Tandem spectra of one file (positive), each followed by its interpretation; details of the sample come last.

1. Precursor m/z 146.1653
112.1120: 10,
84.0806: 16,
72.0806: 100 C4H10N+ (piece *CCCCN),
58.0650: 11 C3H8N+
Annotation: C7H19N3, seen as [M+H]+; assigned to spermidine, NCCCCNCCCN. Class: Organonitrogen compounds. Eluted at 39 s.
Structure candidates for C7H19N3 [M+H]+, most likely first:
  spermidine, NCCCCNCCCN (0.94)
  none of these (0.06)

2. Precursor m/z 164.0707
164.0704: 28 precursor,
146.0598: 19 C9H8NO+,
119.0489: 22 C8H7O+,
118.0648: 26 C8H8N+,
108.0805: 17 C7H10N+,
95.0488: 23 C6H7O+,
91.0539: 100 C7H7+,
90.9474: 11,
72.9367: 13,
55.9342: 22
Annotation: Composition C9H10NO2+; not identified further. Eluted at 56 s.

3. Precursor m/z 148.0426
102.0370: 11 C4H8NS+,
97.0072: 7,
87.0260: 25 C4H7S+,
85.0104: 13 C4H5S+,
84.0441: 100 C4H6NO+,
78.9967: 13,
60.0442: 5 C2H6NO+,
58.9949: 3,
56.0493: 19 C3H6N+,
53.0384: 5 C4H5+
Annotation: Composition C5H10NO2S+; not identified further. Eluted at 56 s.

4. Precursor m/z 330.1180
168.0654: 100 C8H10NO3+,
150.0549: 42 C8H8NO2+,
140.0705: 9 C7H10NO2+,
138.0549: 15 C7H8NO2+,
122.0598: 20 C7H8NO+,
109.0280: 4 C6H5O2+,
97.0281: 10 C5H5O2+,
85.0281: 29 C4H5O2+,
69.0332: 10 C4H5O+,
61.0282: 5 C2H5O2+
Annotation: Composition C14H20NO8+; not identified further. Eluted at 62 s.

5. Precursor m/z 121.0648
121.0645: 10 precursor,
103.0538: 51 C8H7+,
95.0488: 100 C6H7O+,
93.0695: 15 C7H9+,
91.0538: 50 C7H7+,
78.0460: 5,
77.0382: 23 C6H5+,
65.0383: 5 C5H5+,
53.0384: 7 C4H5+,
51.0228: 6 C4H3+
Annotation: Composition C8H9O+; not identified further. Eluted at 63 s.

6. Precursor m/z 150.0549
150.0546: 15 precursor,
122.0598: 100 C7H8NO+,
107.9500: 6,
94.0648: 50 C6H8N+,
90.9474: 13,
90.9029: 13,
72.9369: 20,
71.9290: 8,
67.9346: 9,
55.9342: 21
Annotation: Composition C8H8NO2+; not identified further. Eluted at 63 s.

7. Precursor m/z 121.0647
121.0645: 9 precursor,
105.0444: 4,
103.0538: 46 C8H7+,
95.0488: 100 C6H7O+,
93.0695: 14 C7H9+,
91.0538: 46 C7H7+,
77.0383: 11 C6H5+,
65.0383: 4,
53.0384: 8 C4H5+,
51.0228: 5 C4H3+
Annotation: Composition C8H9O+; not identified further. Eluted at 66 s.

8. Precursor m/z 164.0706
164.0705: 100 precursor,
149.0470: 19 C8H7NO2+•,
137.0596: 43 C8H9O2+,
119.0489: 14 C8H7O+,
118.0649: 10 C8H8N+,
109.0645: 9 C7H9O+,
91.0539: 33 C7H7+,
90.9473: 9,
72.9368: 9,
55.9342: 16
Annotation: Composition C9H10NO2+; not identified further. Eluted at 67 s.

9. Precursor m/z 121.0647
121.0647: 8 precursor,
105.0446: 4,
103.0540: 49 C8H7+,
95.0489: 100 C6H7O+,
93.0697: 15 C7H9+,
91.0540: 49 C7H7+,
77.0384: 14 C6H5+,
65.0384: 4 C5H5+,
53.0384: 9 C4H5+,
51.0228: 5 C4H3+
Annotation: Composition C8H9O+; not identified further. Eluted at 69 s.

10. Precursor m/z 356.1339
194.0809: 22 C10H12NO3+,
176.0705: 100 C10H10NO2+,
158.0596: 3,
148.0753: 23 C9H10NO+,
148.0390: 16 C8H6NO2+,
135.0438: 3,
134.0596: 2,
97.0279: 2,
85.0279: 18 C4H5O2+,
69.0331: 6 C4H5O+
Annotation: Ion formula probably C16H22NO8+. Eluted at 69 s.

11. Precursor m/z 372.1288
326.1233: 55 C15H20NO7+,
308.1128: 6 C15H18NO6+,
250.1076: 15 C13H16NO4+,
222.0756: 6 C11H12NO4+,
221.0809: 6 C12H13O4+,
192.1017: 18 C11H14NO2+,
175.0755: 11 C11H11O2+,
169.0129: 13 C7H5O5+,
151.0753: 100 C9H11O2+,
113.0231: 6 C5H5O3+
Annotation: Composition C16H22NO9+; not identified further. Eluted at 70 s.

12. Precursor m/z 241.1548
241.1548: 73 precursor,
196.0968: 15 C10H14NO3+,
168.1024: 3,
144.1019: 4 C7H14NO2+,
128.1066: 27 C7H14NO+,
98.0960: 9 C6H12N+,
84.0804: 56 C5H10N+,
72.0804: 3,
70.0648: 12 C4H8N+,
58.0648: 100 C3H8N+
Annotation: Composition C12H21N2O3+; not identified further. Eluted at 72 s.
Structure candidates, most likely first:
  N,N-dimethyl-prolyl-proline, C[N+]1(C)CCCC1C(=O)N1CCCC1C(=O)O as [M]+ (0.30)
  CN(C)CCC=CC(=O)N1CCCC1C(=O)O as [M+H]+ (in silico) (0.03)
  none of these (0.67)

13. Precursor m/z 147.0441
119.0489: 25 C8H7O+,
105.9548: 2,
91.0539: 100 C7H7+,
69.9337: 3,
65.0383: 18 C5H5+,
64.9269: 3,
55.9342: 3
Annotation: Composition C9H7O2+; not identified further. Eluted at 72 s.

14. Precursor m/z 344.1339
182.0811: 100 C9H12NO3+,
164.0705: 26 C9H10NO2+,
154.0860: 24 C8H12NO2+,
152.0703: 25 C8H10NO2+,
136.0754: 12 C8H10NO+,
109.0281: 7 C6H5O2+,
97.0280: 15 C5H5O2+,
85.0280: 34 C4H5O2+,
81.0332: 7 C5H5O+,
69.0331: 14 C4H5O+
Annotation: Composition C15H22NO8+; not identified further. Eluted at 73 s.

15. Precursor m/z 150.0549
150.0548: 15 precursor,
122.0598: 100 C7H8NO+,
94.0648: 57 C6H8N+,
90.9473: 14,
90.9029: 12,
72.9369: 21,
72.9296: 6,
71.9291: 8,
67.9346: 12,
55.9342: 35
Annotation: Composition C8H8NO2+; not identified further. Eluted at 76 s.

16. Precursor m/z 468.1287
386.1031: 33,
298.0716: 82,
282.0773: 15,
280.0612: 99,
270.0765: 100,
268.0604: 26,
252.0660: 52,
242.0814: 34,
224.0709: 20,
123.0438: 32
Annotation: Unknown. Eluted at 77 s.

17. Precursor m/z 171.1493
113.1079: 10 C6H13N2+,
100.1125: 19 C6H14N+,
89.0714: 16 C3H9N2O+,
88.9526: 12,
83.0859: 18 C6H11+,
72.0808: 8 C4H10N+,
72.0446: 100 C3H6NO+,
70.9420: 19,
55.0545: 41 C4H7+,
53.9393: 39
Annotation: Ion C9H19N2O+, likely [M+H]+ of C9H18N2O; structure open. Eluted at 88 s.
Structure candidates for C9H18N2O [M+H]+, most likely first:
  3-Cyclohexyl-1,1-dimethylurea, CN(C)C(=O)NC1CCCCC1 (0.32)
  none of these (0.68)

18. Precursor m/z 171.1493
113.1071: 16 C6H13N2+,
100.1117: 19 C6H14N+,
89.0706: 21 C3H9N2O+,
88.9520: 11,
83.0852: 18 C6H11+,
78.9968: 9,
72.0441: 100 C3H6NO+,
70.9415: 14,
55.0540: 43 C4H7+,
53.9389: 36
Annotation: Ion C9H19N2O+, likely [M+H]+ of C9H18N2O; structure open. Eluted at 92 s.
Structure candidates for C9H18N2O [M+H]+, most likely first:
  3-Cyclohexyl-1,1-dimethylurea, CN(C)C(=O)NC1CCCCC1 (0.32)
  none of these (0.68)

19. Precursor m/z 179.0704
147.0439: 21 C9H7O2+,
137.0601: 6 C8H9O2+,
119.0490: 55 C8H7O+,
114.9478: 7,
108.0574: 5,
95.0491: 6 C6H7O+,
91.0540: 100 C7H7+,
68.9424: 8,
55.9342: 26,
55.0178: 6 C3H3O+
Annotation: Composition C10H11O3+; not identified further. Eluted at 96 s.

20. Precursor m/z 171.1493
113.1080: 13 C6H13N2+,
111.0443: 8,
100.1125: 18 C6H14N+,
89.0712: 18 C3H9N2O+,
88.9527: 14,
83.0857: 11 C6H11+,
72.0446: 100 C3H6NO+,
70.9419: 14,
55.0544: 43 C4H7+,
53.9392: 43
Annotation: Ion C9H19N2O+, likely [M+H]+ of C9H18N2O; structure open. Eluted at 107 s.
Structure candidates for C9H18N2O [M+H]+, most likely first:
  3-Cyclohexyl-1,1-dimethylurea, CN(C)C(=O)NC1CCCCC1 (0.21)
  none of these (0.79)

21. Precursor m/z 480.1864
318.1339: 100 C17H20NO5+,
300.1235: 22 C17H18NO4+,
182.0813: 66 C9H12NO3+,
172.1682: 4,
164.0706: 27 C9H10NO2+,
151.0752: 15 C9H11O2+,
127.0388: 6 C6H7O3+,
97.0278: 7 C5H5O2+,
85.0280: 24 C4H5O2+,
69.0336: 5 C4H5O+
Annotation: Composition C23H30NO10+; not identified further. Eluted at 113 s.

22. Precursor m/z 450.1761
288.1238: 20,
271.0966: 18 C16H15O4+,
253.0859: 4,
206.1330: 3,
164.0705: 100 C9H10NO2+,
161.0594: 20 C10H9O2+,
155.8177: 3,
123.0437: 15 C7H7O2+,
97.0283: 4,
85.0282: 5 C4H5O2+
Annotation: Ion C22H28NO9+, likely [M+H]+ of C22H27NO9; structure open. Class: Isoquinolines and derivatives. Eluted at 115 s.
Structure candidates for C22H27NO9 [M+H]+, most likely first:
  OCC1OC(Oc2cc(CC3NCCc4cc(O)c(O)cc43)ccc2O)C(O)C(O)C1O (in silico) (0.13)
  OCC1OC(Oc2ccc(CC3NCCc4cc(O)c(O)cc43)cc2O)C(O)C(O)C1O (in silico) (0.04)
  none of these (0.83)

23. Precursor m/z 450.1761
288.1234: 33 C16H18NO4+,
271.0965: 35 C16H15O4+,
164.0705: 100 C9H10NO2+,
161.0596: 30 C10H9O2+,
143.0494: 5 C10H7O+,
127.0390: 4,
123.0439: 24 C7H7O2+,
97.0283: 3,
85.0282: 12 C4H5O2+,
69.0334: 4 C4H5O+
Annotation: Composition C22H28NO9+; not identified further. Class: Isoquinolines and derivatives. Eluted at 118 s.

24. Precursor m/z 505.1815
343.1294: 100 C18H19N2O5+,
325.1169: 12 C18H17N2O4+,
297.1227: 13 C17H17N2O3+,
184.9840: 7,
182.0806: 6 C9H12NO3+,
88.9742: 6,
77.9455: 6
Annotation: Ion C24H29N2O10+, likely [M+H]+ of C24H28N2O10; structure open. Eluted at 132 s.

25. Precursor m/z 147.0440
119.0490: 25 C8H7O+,
105.9549: 5,
91.0540: 100 C7H7+,
87.9443: 4,
69.9336: 6,
65.0384: 16 C5H5+,
64.9270: 8,
55.9342: 2
Annotation: Composition C9H7O2+; not identified further. Eluted at 138 s.

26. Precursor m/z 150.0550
122.0600: 29 C7H8NO+,
106.0650: 17 C7H8N+,
95.0489: 15 C6H7O+,
94.0649: 100 C6H8N+,
72.9369: 15,
67.9347: 10,
67.0540: 65 C5H7+,
65.0384: 27 C5H5+,
55.9342: 24,
53.0384: 32 C4H5+
Annotation: Composition C8H8NO2+; not identified further. Eluted at 140 s.

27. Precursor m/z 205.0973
170.0603: 7 C11H8NO+,
159.0916: 6 C10H11N2+ tryptophan immonium,
146.0600: 100 C9H8NO+,
144.0807: 30 C10H10N+,
143.0730: 10,
142.0651: 6 C10H8N+,
132.0807: 18 C9H10N+ (piece *Cc1c[nH]c2ccccc12),
118.0650: 98 C8H8N+ (piece *c1c[nH]c2ccccc12),
117.0698: 6 C9H9+,
55.9342: 6
Annotation: [M+H]+, C11H12N2O2, NC(Cc1c[nH]c2ccccc12)C(=O)O, Tryptophan [level 2] Stereochemistry is not determined. Eluted at 155 s.

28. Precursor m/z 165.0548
165.0545: 8 precursor,
147.0439: 19 C9H7O2+,
123.0439: 43 C7H7O2+,
119.0490: 46 C8H7O+,
118.9628: 14,
116.9659: 7,
95.0490: 7 C6H7O+,
91.0540: 100 C7H7+,
82.9418: 10,
55.0178: 7 C3H3O+
Annotation: Composition C9H9O3+; not identified further. Class: Cinnamic acids and derivatives. Eluted at 155 s.

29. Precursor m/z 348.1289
330.0614: 6,
300.9284: 8,
208.8827: 13,
127.0387: 13 C6H7O3+,
123.0440: 100 C7H7O2+,
109.0285: 10 C6H5O2+,
97.0281: 29 C5H5O2+,
85.0282: 96 C4H5O2+,
69.0333: 22 C4H5O+,
61.0282: 19 C2H5O2+
Annotation: Composition C14H22NO9+; not identified further. Class: Organooxygen compounds. Eluted at 156 s.

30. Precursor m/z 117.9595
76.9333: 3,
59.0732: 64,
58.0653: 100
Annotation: Not annotated. Eluted at 159 s.

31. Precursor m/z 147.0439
119.0489: 28 C8H7O+,
91.0539: 100 C7H7+,
65.0383: 16 C5H5+
Annotation: Composition C9H7O2+; not identified further. Eluted at 160 s.

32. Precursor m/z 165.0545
147.0440: 25 C9H7O2+,
119.0489: 98 C8H7O+,
95.0489: 6 C6H7O+,
91.0540: 100 C7H7+,
65.0384: 6 C5H5+
Annotation: Composition C9H9O3+; not identified further. Class: Cinnamic acids and derivatives. Eluted at 160 s.

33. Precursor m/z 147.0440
119.0490: 27 C8H7O+,
91.0540: 100 C7H7+,
65.0384: 17 C5H5+
Annotation: Composition C9H7O2+; not identified further. Possibly formed in the source. Eluted at 176 s.

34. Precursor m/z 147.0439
119.0490: 27 C8H7O+,
91.0540: 100 C7H7+,
65.0384: 17 C5H5+
Annotation: Composition C9H7O2+; not identified further. Eluted at 179 s.

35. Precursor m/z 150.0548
150.0551: 8 precursor,
132.0445: 8 C8H6NO+,
122.0599: 64 C7H8NO+,
94.0649: 100 C6H8N+,
90.9475: 8,
80.0492: 13 C5H6N+,
72.9370: 12,
71.9291: 9,
67.9346: 21,
55.9342: 20
Annotation: Composition C8H8NO2+; not identified further. Eluted at 182 s.

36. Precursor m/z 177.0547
147.0442: 22 C9H7O2+,
133.0650: 8 C9H9O+,
128.9507: 5,
119.0491: 69 C8H7O+,
114.9479: 4,
105.0697: 7 C8H9+,
91.0541: 100 C7H7+,
89.0383: 9 C7H5+,
65.0385: 4 C5H5+,
55.9343: 26
Annotation: Composition C10H9O3+; not identified further. Possibly formed in the source. Eluted at 183 s.

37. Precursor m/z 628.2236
466.1700: 8 C22H28NO10+,
448.1017: 5,
304.1180: 100 C16H18NO5+,
286.1073: 18 C16H16NO4+,
284.0554: 3,
258.1121: 13 C15H16NO3+,
152.0703: 6 C8H10NO2+,
136.0754: 3,
97.0281: 4 C5H5O2+,
85.0279: 10 C4H5O2+
Annotation: Ion C28H38NO15+, likely [M+H]+ of C28H37NO15; structure open. Eluted at 188 s.

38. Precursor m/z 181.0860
153.0546: 30 C8H9O3+,
152.0468: 70 C8H8O3+•,
135.0440: 51 C8H7O2+,
111.9680: 18,
107.0489: 100 C7H7O+,
95.0489: 20 C6H7O+,
91.0540: 44 C7H7+,
83.0489: 45 C5H7O+,
79.0539: 35 C6H7+,
70.9416: 26
Annotation: Ion C10H13O3+, likely [M+H]+ of C10H12O3; structure open. Eluted at 192 s.

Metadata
Sample origin: Piper
Instrument: Orbitrap ID-X
Preparation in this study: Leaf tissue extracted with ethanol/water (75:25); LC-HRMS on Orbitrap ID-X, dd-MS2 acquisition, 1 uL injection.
Study design: Twenty-seven Piper species were profiled by untargeted LC-HRMS to survey their chemistry, especially alkaloids. Leaf extracts were analysed in data-dependent acquisition mode. Each run is a different species.
Extract: ethanol/water 75:25
Method: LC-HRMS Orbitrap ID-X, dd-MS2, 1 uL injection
Material: leaf
Title: Piper Plants LC-HRMS Screening
MassIVE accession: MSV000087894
